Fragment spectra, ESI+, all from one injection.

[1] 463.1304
peak_mz: 59.0497; RelativeIntensity: 17; label: C3H7O+
peak_mz: 91.0575; RelativeIntensity: 30; label: C4H11S+
peak_mz: 149.0443; RelativeIntensity: 4
peak_mz: 167.0556; RelativeIntensity: 24
peak_mz: 223.0640; RelativeIntensity: 76
peak_mz: 225.0431; RelativeIntensity: 60
peak_mz: 227.0214; RelativeIntensity: 13
peak_mz: 281.0533; RelativeIntensity: 5
peak_mz: 283.0297; RelativeIntensity: 7
peak_mz: 285.0090; RelativeIntensity: 15
peak_mz: 299.0608; RelativeIntensity: 100
peak_mz: 299.0921; RelativeIntensity: 5
peak_mz: 300.0634; RelativeIntensity: 14
peak_mz: 355.0672; RelativeIntensity: 4
ID: Composition C23H22F3N2O3S+; not identified further. Confidence 0.99. Elutes at 2.8 min.

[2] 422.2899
peak_mz: 57.0702; RelativeIntensity: 14; label: C4H9+
peak_mz: 71.0858; RelativeIntensity: 16; label: C5H11+
peak_mz: 85.1013; RelativeIntensity: 9; label: C6H13+
peak_mz: 89.0597; RelativeIntensity: 25
peak_mz: 99.0804; RelativeIntensity: 8; label: C6H11O+
peak_mz: 109.1012; RelativeIntensity: 15; label: C8H13+
peak_mz: 113.0962; RelativeIntensity: 24; label: C7H13O+
peak_mz: 127.1117; RelativeIntensity: 100; label: C8H15O+
peak_mz: 133.0860; RelativeIntensity: 15
peak_mz: 149.0235; RelativeIntensity: 29; label: C8H5O3+
peak_mz: 195.1227; RelativeIntensity: 26; label: C8H19O5+
peak_mz: 255.2316; RelativeIntensity: 53; label: C16H31O2+ loss of C8H9NO3
ID: Composition C24H40NO5+; not identified further. Confidence 0.95. Elutes at 2.8 min.

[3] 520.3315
peak_mz: 59.0496; RelativeIntensity: 15; label: C3H7O+
peak_mz: 87.0442; RelativeIntensity: 6; label: C4H7O2+
peak_mz: 89.0597; RelativeIntensity: 100; label: C4H9O2+
peak_mz: 117.0913; RelativeIntensity: 5; label: C6H13O2+
peak_mz: 133.0858; RelativeIntensity: 59; label: C6H13O3+
peak_mz: 174.1278; RelativeIntensity: 72; label: C12H16N+
peak_mz: 175.1319; RelativeIntensity: 5
peak_mz: 177.1125; RelativeIntensity: 19; label: C8H17O4+
peak_mz: 309.2777; RelativeIntensity: 6; label: C20H37O2+
peak_mz: 347.2496; RelativeIntensity: 6
peak_mz: 503.3103; RelativeIntensity: 8
ID: Composition C22H50NO12+; not identified further. Confidence 0.98. Elutes at 2.8 min.

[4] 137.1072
peak_mz: 56.0500; RelativeIntensity: 2; label: C3H6N+ loss of C5H7N
peak_mz: 95.0603; RelativeIntensity: 12; label: C5H7N2+ loss of C3H6
peak_mz: 96.0554; RelativeIntensity: 3
peak_mz: 96.0682; RelativeIntensity: 2
peak_mz: 96.0807; RelativeIntensity: 3; label: C6H10N+ loss of C2H3N
peak_mz: 97.0758; RelativeIntensity: 2; label: C5H9N2+ loss of C3H4
peak_mz: 109.0763; RelativeIntensity: 10; label: C6H9N2+ loss of C2H4
peak_mz: 110.0712; RelativeIntensity: 3
peak_mz: 119.0601; RelativeIntensity: 2
peak_mz: 120.0443; RelativeIntensity: 7
peak_mz: 120.0804; RelativeIntensity: 2; label: C8H10N+ loss of NH3
peak_mz: 121.0757; RelativeIntensity: 2; label: C7H9N2+ loss of CH4
peak_mz: 122.0835; RelativeIntensity: 2; label: C7H10N2+•
peak_mz: 137.1072; RelativeIntensity: 100; label: precursor
ID: Composition C8H13N2+; not identified further. Confidence 1.00. Elutes at 2.8 min.

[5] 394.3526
peak_mz: 57.0703; RelativeIntensity: 15; label: C4H9+
peak_mz: 71.0858; RelativeIntensity: 16; label: C5H11+
peak_mz: 85.1013; RelativeIntensity: 12; label: C6H13+
peak_mz: 89.0597; RelativeIntensity: 93
peak_mz: 107.0702; RelativeIntensity: 10; label: C4H11O3+
peak_mz: 133.0859; RelativeIntensity: 53
peak_mz: 151.0965; RelativeIntensity: 8; label: C6H15O4+
peak_mz: 177.1124; RelativeIntensity: 11
peak_mz: 195.1226; RelativeIntensity: 100; label: C8H19O5+ loss of C13H29N
peak_mz: 227.2008; RelativeIntensity: 13
peak_mz: 377.3262; RelativeIntensity: 20; label: C21H45O5+ loss of NH3
ID: C21H48NO5+; most likely C21H44O5 as [M+NH4]+. No structure assigned. Confidence 0.99. Elutes at 2.9 min.
Candidates for C21H44O5 [M+NH4]+, with the chance of each: 2-[2-[2-(2-tridecoxyethoxy)ethoxy]ethoxy]ethanol, CCCCCCCCCCCCCOCCOCCOCCOCCO 0.30; 2-[2-[2-[2-(11-methyldodecoxy)ethoxy]ethoxy]ethoxy]ethanol, CC(C)CCCCCCCCCCOCCOCCOCCOCCO 0.05; other 0.65

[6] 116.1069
peak_mz: 55.0547; RelativeIntensity: 11; label: C4H7+ loss of C2H7NO
peak_mz: 58.0655; RelativeIntensity: 25; label: C3H8N+ loss of C3H6O
peak_mz: 70.0653; RelativeIntensity: 23; label: C4H8N+ loss of C2H6O
peak_mz: 72.0810; RelativeIntensity: 100; label: C4H10N+ loss of C2H4O
peak_mz: 73.0844; RelativeIntensity: 5
peak_mz: 74.0604; RelativeIntensity: 8; label: C3H8NO+ loss of C3H6
peak_mz: 74.0966; RelativeIntensity: 16; label: C4H12N+ loss of C2H2O
peak_mz: 75.0555; RelativeIntensity: 8
peak_mz: 98.0964; RelativeIntensity: 52; label: C6H12N+ loss of H2O
peak_mz: 116.1069; RelativeIntensity: 27; label: precursor
ID: Composition C6H14NO+; not identified further. Confidence 1.00. Elutes at 2.9 min.

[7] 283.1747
peak_mz: 89.0597; RelativeIntensity: 100; label: C4H9O2+ loss of C8H18O5
peak_mz: 102.0425; RelativeIntensity: 5
peak_mz: 133.0858; RelativeIntensity: 45; label: C6H13O3+ loss of C6H14O4
peak_mz: 177.1126; RelativeIntensity: 7; label: C8H17O4+ loss of C4H10O3
peak_mz: 236.8137; RelativeIntensity: 5
peak_mz: 239.1485; RelativeIntensity: 34; label: C10H23O6+ loss of C2H4O
ID: Composition C12H27O7+; not identified further. Class: Organooxygen compounds. May be an in-source fragment. Confidence 1.00. Elutes at 2.9 min.

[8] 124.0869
peak_mz: 56.0499; RelativeIntensity: 1; label: C3H6N+ loss of C3H4N2
peak_mz: 82.0653; RelativeIntensity: 1; label: C5H8N+ loss of CH2N2
peak_mz: 83.0604; RelativeIntensity: 5; label: C4H7N2+ loss of C2H3N
peak_mz: 84.0445; RelativeIntensity: 4
peak_mz: 84.0559; RelativeIntensity: 1; label: C3H6N3+ loss of C3H4
peak_mz: 84.0808; RelativeIntensity: 1; label: C5H10N+ loss of CN2
peak_mz: 96.0808; RelativeIntensity: 1
peak_mz: 97.0761; RelativeIntensity: 1; label: C5H9N2+ loss of HCN
peak_mz: 107.0603; RelativeIntensity: 4; label: C6H7N2+ loss of NH3
peak_mz: 124.0869; RelativeIntensity: 100; label: precursor
ID: Composition C6H10N3+; not identified further. Class: Diazines. Confidence 1.00. Elutes at 2.9 min.

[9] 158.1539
peak_mz: 57.0703; RelativeIntensity: 6; label: C4H9+ loss of C5H11NO
peak_mz: 64.9777; RelativeIntensity: 1
peak_mz: 90.9766; RelativeIntensity: 1
peak_mz: 100.0757; RelativeIntensity: 1; label: C5H10NO+ loss of C4H10
peak_mz: 102.0913; RelativeIntensity: 33; label: C5H12NO+ loss of C4H8
peak_mz: 114.0911; RelativeIntensity: 2; label: C6H12NO+ loss of C3H8
peak_mz: 135.9815; RelativeIntensity: 7
peak_mz: 158.1539; RelativeIntensity: 100; label: precursor
ID: C9H20NO+; most likely C9H19NO as [M+H]+. No structure assigned. Confidence 0.93. Elutes at 2.9 min.

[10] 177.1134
peak_mz: 66.0759; RelativeIntensity: 5
peak_mz: 81.8956; RelativeIntensity: 4
peak_mz: 95.0608; RelativeIntensity: 7; label: C5H7N2+ loss of C4H6N2
peak_mz: 109.0765; RelativeIntensity: 8; label: C6H9N2+ loss of C3H4N2
peak_mz: 110.0966; RelativeIntensity: 6; label: C7H12N+ loss of C2HN3
peak_mz: 119.0487; RelativeIntensity: 5; label: C6H5N3+•
peak_mz: 121.9765; RelativeIntensity: 5
peak_mz: 134.0716; RelativeIntensity: 6; label: C7H8N3+ loss of C2H5N
peak_mz: 136.0870; RelativeIntensity: 22; label: C7H10N3+ loss of C2H3N
peak_mz: 137.0941; RelativeIntensity: 6; label: C7H11N3+•
peak_mz: 148.1123; RelativeIntensity: 5
peak_mz: 160.0871; RelativeIntensity: 5; label: C9H10N3+ loss of NH3
peak_mz: 177.1139; RelativeIntensity: 100; label: precursor
ID: Composition C9H13N4+; not identified further. Confidence 0.91. Elutes at 2.9 min.

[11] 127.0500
peak_mz: 58.0656; RelativeIntensity: 8
peak_mz: 59.0608; RelativeIntensity: 15
peak_mz: 69.0339; RelativeIntensity: 6; label: C4H5O+ loss of CH2N2O
peak_mz: 81.0448; RelativeIntensity: 100; label: C4H5N2+ loss of CH2O2
peak_mz: 85.0760; RelativeIntensity: 16
peak_mz: 86.0602; RelativeIntensity: 6
peak_mz: 127.0503; RelativeIntensity: 5; label: precursor
ID: C5H7N2O2+; most likely C5H6N2O2 as [M+H]+. No structure assigned. Confidence 0.95. Elutes at 3.0 min.
Candidates for C5H6N2O2 [M+H]+, with the chance of each: 4-imidazoleacetic acid, O=C(O)Cc1cnc[nH]1 0.25; other 0.75

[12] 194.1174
peak_mz: 58.0656; RelativeIntensity: 14; label: C3H8N+ loss of C8H8O2
peak_mz: 89.0597; RelativeIntensity: 33
peak_mz: 133.0858; RelativeIntensity: 9
peak_mz: 135.0440; RelativeIntensity: 47; label: C8H7O2+ loss of C3H9N
peak_mz: 135.0913; RelativeIntensity: 4
peak_mz: 136.0866; RelativeIntensity: 4
peak_mz: 151.0970; RelativeIntensity: 4
peak_mz: 152.0814; RelativeIntensity: 6
peak_mz: 152.0926; RelativeIntensity: 2
peak_mz: 152.1179; RelativeIntensity: 3
peak_mz: 194.1169; RelativeIntensity: 100; label: precursor
ID: Composition C11H16NO2+; not identified further. Confidence 1.00. Elutes at 3.0 min.
Candidates for C11H16NO2 [M]+, with the chance of each: (4-carboxyphenyl)methyl-trimethylazanium, C[N+](C)(C)Cc1ccc(C(=O)O)cc1 0.24; other 0.76

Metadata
Acquired on: Q Exactive
Method: C18 Polar column, Q Exactive, LC-MS/MS
Run type: blank
Title: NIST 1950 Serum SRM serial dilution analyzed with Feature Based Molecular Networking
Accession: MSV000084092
